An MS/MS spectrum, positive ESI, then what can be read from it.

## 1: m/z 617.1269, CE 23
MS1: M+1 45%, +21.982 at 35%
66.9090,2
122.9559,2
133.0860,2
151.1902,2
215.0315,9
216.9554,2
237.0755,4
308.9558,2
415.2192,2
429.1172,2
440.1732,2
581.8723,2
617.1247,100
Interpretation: Composition C30H26NaO13+; not identified further. It comes off at 111 s.
Structure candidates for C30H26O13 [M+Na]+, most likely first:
  Tiliroside, O=C(C=Cc1ccc(O)cc1)OCC1OC(Oc2c(-c3ccc(O)cc3)oc3cc(O)cc(O)c3c2=O)C(O)C(O)C1O: 0.21
  not listed: 0.79
Assigned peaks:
  m/z 617.1247 precursor
  m/z 429.1172 C22H21O9+
  m/z 237.0755 C12H13O5+
  m/z 215.0315 C10H8NaO4+
  m/z 133.0860 C6H13O3+

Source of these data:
Organism: Homo sapiens
Instrument: Thermo Orbitrap Exploris 240
Strain: HFF-hTERT fibroblasts
Material: cultured fibroblast cells
Treatment: mock infection
Time: 48 hours post infection
This injection: chromatography: Reversed phase; Phenomenex Kinetex C18 (100 x 2.1mm,2.6um); infection status: Uninfected
Study: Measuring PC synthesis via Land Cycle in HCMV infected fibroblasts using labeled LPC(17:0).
